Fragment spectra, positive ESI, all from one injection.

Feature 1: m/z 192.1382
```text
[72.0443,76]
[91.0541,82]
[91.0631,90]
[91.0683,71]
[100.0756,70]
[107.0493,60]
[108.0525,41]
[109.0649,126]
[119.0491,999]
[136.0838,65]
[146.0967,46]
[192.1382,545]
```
Ion formula C12H18NO+; adduct and structure open. Observed at 6.6 min.

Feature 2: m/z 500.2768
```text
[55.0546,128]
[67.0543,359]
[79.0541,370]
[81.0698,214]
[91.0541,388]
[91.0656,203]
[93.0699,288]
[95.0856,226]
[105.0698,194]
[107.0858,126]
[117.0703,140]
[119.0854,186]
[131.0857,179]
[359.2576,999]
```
Level 3: LPE 20:5 | C25H42NO7P | [M+H]+. Observed at 6.9 min.

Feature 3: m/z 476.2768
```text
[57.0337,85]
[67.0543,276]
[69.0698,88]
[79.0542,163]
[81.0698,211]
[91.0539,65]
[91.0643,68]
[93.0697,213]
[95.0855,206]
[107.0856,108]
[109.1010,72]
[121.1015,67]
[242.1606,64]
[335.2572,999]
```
Main product ions: 335.2572 C21H35O3+, 93.0697 C7H9+, 81.0698 C6H9+, 67.0543 C5H7+. LPE 18:3, C23H42NO7P, [M+H]+; lysophosphatidylethanolamine by its class-specific fragments. Observed at 6.9 min.

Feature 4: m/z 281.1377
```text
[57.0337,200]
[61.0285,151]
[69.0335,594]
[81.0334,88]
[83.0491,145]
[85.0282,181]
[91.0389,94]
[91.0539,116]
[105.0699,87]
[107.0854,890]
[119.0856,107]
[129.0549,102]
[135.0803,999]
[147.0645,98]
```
Ion formula C15H21O5+; adduct and structure open. Observed at 6.6 min.
Possible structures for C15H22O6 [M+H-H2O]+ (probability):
Cc1ccc(C2OC(CO)C(O)C(C(O)CO)O2)cc1C: 0.27
Cc1ccc(C2OCC(O)C(C(O)C(O)CO)O2)cc1C: 0.09
Cc1ccc(C2OCC(O)C(C(O)C(O)CO)O2)c(C)c1: 0.07
something else: 0.57

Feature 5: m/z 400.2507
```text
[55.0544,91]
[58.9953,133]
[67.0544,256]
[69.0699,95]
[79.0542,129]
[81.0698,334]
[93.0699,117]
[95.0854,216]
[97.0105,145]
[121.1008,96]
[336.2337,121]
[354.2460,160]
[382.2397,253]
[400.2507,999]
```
Ion formula C21H38NO4S+; adduct and structure open. Observed at 6.5 min.

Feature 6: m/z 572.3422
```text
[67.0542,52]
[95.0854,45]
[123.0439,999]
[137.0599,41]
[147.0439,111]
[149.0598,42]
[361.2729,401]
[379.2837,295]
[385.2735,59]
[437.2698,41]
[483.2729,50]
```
Main product ions: 379.2837 C23H39O4+, 361.2729 C23H37O3+, 123.0439 C7H7O2+. Ion C29H50NO10+, likely [M+NH4]+ of C29H46O10; structure open. Observed at 6.9 min.
Possible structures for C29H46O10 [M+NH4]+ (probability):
O=C(O)CCCCCCCCCCCCCCCCc1cc(O)cc(OC2OC(C(=O)O)C(O)C(O)C2O)c1 (in silico): 0.17
something else: 0.83

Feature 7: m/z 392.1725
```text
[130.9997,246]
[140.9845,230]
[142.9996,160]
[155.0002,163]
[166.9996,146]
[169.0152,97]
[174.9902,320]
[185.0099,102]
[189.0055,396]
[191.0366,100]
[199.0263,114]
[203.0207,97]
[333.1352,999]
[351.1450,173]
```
No confident match or formula. Observed at 7.1 min.

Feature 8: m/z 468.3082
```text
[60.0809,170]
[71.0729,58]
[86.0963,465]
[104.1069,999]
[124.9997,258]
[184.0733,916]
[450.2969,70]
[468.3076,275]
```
Fragment formulas: 450.2969 C22H45NO6P+, 184.0733 C5H15NO4P+, 124.9997 C2H6O4P+, 104.1069 C5H14NO+, 86.0963 C5H12N+, 60.0809 C3H10N+. Fragments are those of a lysophosphatidylcholine. Mass fits LPC 14:0, C22H46NO7P, as [M+H]+. The spectrum gives chain length, not branching or attachment site. Observed at 6.9 min.

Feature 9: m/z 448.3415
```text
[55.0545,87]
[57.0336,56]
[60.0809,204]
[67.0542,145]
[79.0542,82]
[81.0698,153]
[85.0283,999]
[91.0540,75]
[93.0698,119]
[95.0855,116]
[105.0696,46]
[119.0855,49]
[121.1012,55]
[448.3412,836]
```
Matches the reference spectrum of CAR 20:4: C27H45NO4, ion [M+H]+. Observed at 7.0 min.

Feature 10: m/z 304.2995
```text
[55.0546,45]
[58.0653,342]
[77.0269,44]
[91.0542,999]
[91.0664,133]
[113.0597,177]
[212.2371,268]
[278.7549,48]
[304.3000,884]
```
Benzododecinium, CCCCCCCCCCCC[N+](C)(C)Cc1ccccc1 or a close isomer (C21H38N, [M]+). Observed at 6.7 min.
Possible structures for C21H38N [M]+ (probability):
Benzododecinium, CCCCCCCCCCCC[N+](C)(C)Cc1ccccc1: 0.96
something else: 0.04

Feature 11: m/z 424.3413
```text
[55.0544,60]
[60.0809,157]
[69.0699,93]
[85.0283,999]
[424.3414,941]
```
Ion formula C25H46NO4+; adduct and structure open. Observed at 7.0 min.

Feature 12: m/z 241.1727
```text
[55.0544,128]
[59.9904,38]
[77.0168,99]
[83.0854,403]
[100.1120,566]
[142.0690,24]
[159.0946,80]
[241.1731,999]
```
Assigned ions: 100.1120 C6H14N+, 83.0854 C6H11+, 55.0544 C4H7+. [M+H]+, C13H24N2S, S=C(NC1CCCCC1)NC1CCCCC1, N,N'-Dicyclohexylthiourea [level 2]. Observed at 6.7 min.

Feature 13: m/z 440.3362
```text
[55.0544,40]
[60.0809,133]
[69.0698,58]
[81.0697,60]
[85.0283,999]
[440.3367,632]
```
CAR 18:2;O, C25H45NO5, [M+H]+; acylcarnitine by its class-specific fragments. Observed at 6.6 min.

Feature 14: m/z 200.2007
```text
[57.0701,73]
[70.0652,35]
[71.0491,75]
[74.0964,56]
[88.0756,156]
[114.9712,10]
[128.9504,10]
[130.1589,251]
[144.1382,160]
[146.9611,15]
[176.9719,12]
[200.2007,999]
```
Ion C12H26NO+, likely [M+H]+ of C12H25NO; structure open. Observed at 7.0 min.
Possible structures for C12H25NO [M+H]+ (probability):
N,N-dibutylbutanamide, CCCCN(CCCC)C(=O)CCC: 0.47
something else: 0.53

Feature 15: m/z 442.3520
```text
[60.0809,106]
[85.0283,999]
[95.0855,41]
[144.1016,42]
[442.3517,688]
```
Lipid: CAR 18:1;O (C25H47NO5, [M+H]+). Observed at 6.9 min.

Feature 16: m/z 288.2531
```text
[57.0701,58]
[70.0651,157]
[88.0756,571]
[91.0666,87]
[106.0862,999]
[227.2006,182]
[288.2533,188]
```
Peaks explained: 227.2006 C14H27O2+, 106.0862 C4H12NO2+, 88.0756 C4H10NO+. Neutral formula C16H33NO3 ([M+H]+); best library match Lauryl diethanolamide, SMILES CCCCCCCCCCCC(=O)N(CCO)CCO. Chain isomers are possible. Observed at 6.9 min.

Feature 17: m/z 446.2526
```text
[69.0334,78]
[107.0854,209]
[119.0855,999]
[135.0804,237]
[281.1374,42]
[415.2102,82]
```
Ion C25H36NO6+, likely [M+NH4]+ of C25H32O6; structure open. Observed at 6.7 min.
Possible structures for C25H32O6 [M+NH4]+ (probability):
Cc1ccc(C2OC(C(O)CO)C3OC(c4ccc(C)c(C)c4)OC(C)C3O2)cc1C: 0.13
Cc1ccc(C2OC3COC(c4ccc(C(C)C)cc4)OC3C(C(O)CO)O2)cc1C: 0.09
Cc1ccc(C2OCC3OC(c4ccc(C(C)C)cc4)OC(C(O)CO)C3O2)cc1C: 0.05
something else: 0.73

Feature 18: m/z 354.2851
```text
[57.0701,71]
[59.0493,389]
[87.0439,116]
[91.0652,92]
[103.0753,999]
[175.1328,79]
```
Ion C17H40NO6+, likely [M+NH4]+ of C17H36O6; structure open. Observed at 7.1 min.
Possible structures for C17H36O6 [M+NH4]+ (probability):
CCCCOCCOCCOCOCCOCCOCCCC: 0.42
something else: 0.58

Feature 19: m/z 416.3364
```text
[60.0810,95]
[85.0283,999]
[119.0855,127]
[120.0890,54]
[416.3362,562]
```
Fragment formulas: 119.0855 C9H11+, 85.0283 C4H5O2+, 60.0810 C3H10N+. CAR 16:0;O, C23H45NO5, [M+H]+; acylcarnitine by its class-specific fragments. Observed at 6.7 min.

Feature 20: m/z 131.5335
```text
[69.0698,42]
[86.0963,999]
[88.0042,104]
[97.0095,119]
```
Not annotated. Observed at 6.6 min.

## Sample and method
Organism: Mus musculus
Acquired on: Q Exactive
Preparation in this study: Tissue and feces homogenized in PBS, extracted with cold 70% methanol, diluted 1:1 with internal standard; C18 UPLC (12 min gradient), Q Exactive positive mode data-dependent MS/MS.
Extract: 70% methanol
Material: jejunum
Genotype: wild type
Project: BAAT knockout mouse metabolome
Accession: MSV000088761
